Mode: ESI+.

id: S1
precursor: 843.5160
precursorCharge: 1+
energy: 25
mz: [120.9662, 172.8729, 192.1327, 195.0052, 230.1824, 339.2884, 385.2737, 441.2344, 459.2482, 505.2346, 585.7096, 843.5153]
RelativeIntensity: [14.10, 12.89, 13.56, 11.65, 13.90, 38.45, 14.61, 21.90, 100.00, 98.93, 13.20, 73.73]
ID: C46H77NaO10P+; most likely C46H77O10P as [M+Na]+. No structure assigned. Observed at 6.7 min.

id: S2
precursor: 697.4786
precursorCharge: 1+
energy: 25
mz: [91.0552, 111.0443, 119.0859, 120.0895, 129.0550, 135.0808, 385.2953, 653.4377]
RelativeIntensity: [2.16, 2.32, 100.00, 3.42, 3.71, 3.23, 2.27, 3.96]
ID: Unknown. Observed at 6.5 min.

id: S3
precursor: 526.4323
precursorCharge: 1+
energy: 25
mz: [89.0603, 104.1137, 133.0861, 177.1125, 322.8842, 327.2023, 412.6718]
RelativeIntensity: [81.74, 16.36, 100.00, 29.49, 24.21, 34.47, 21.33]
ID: C27H60NO8+; most likely C27H56O8 as [M+NH4]+. No structure assigned. Observed at 6.8 min.
Structure candidates for C27H56O8 [M+NH4]+, most likely first: CCCCCCCCCCCCCOCCOCCOCCOCCOCCOCCOCCO: 0.19 | CCCCCCCCCCCC(C)OCCOCCOCCOCCOCCOCCOCCO (in silico): 0.10 | not listed: 0.71

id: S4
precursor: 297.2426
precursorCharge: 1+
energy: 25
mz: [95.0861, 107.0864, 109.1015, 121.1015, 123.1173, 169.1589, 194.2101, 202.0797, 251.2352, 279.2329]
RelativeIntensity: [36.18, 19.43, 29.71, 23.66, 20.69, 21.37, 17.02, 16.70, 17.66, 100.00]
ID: Ion formula C18H33O3+; adduct and structure open. Likely class: Fatty Acyls. Observed at 6.8 min.

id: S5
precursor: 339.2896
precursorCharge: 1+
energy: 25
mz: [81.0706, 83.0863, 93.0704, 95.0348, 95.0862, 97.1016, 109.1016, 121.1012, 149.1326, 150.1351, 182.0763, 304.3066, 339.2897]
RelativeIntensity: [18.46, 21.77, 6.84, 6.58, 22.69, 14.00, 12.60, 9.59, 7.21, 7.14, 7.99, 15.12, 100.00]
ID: Main product ions: 121.1012 C9H13+, 109.1016 C8H13+, 97.1016 C7H13+, 95.0862 C7H11+, 83.0863 C6H11+, 81.0706 C6H9+. Ion formula C21H39O3+; adduct and structure open. Likely class: Glycerolipids. Possibly formed in the source. Observed at 6.7 min.

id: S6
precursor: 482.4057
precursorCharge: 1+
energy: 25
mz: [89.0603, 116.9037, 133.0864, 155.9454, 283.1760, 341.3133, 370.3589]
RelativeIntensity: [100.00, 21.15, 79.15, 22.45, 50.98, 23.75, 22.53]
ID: C25H56NO7+; most likely C25H52O7 as [M+NH4]+. No structure assigned. Observed at 6.6 min.
Structure candidates for C25H52O7 [M+NH4]+, most likely first: CCCCCCCCCCCCCOCCOCCOCCOCCOCCOCCO: 0.30 | CCCCCCCCCCCC(C)OCCOCCOCCOCCOCCOCCO (in silico): 0.04 | CC(C)CCCCCCCCCCOCCOCCOCCOCCOCCOCCO: 0.03 | not listed: 0.63

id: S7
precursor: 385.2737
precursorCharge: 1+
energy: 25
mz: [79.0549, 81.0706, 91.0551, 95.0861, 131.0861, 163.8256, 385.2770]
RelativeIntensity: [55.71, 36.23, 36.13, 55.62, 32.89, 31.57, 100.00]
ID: Ion formula C25H37O3+; adduct and structure open. Possibly formed in the source. Observed at 6.6 min.

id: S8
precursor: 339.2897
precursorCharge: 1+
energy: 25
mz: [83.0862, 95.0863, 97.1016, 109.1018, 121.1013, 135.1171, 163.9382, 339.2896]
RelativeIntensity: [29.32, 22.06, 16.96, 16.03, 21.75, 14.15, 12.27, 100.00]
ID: Ion formula C21H39O3+; adduct and structure open. Observed at 6.8 min.

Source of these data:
Source: Homo sapiens
MS platform: Thermo Q Exactive Orbitrap
Sample: blank or medium control
Genotype: control shRNA (shNC)
Strain: RCC4
Medium: DMEM with 10% fetal bovine serum
Material: renal cancer cells
Method: positive ion mode
Extract: methanol-chloroform lipid extraction
Study: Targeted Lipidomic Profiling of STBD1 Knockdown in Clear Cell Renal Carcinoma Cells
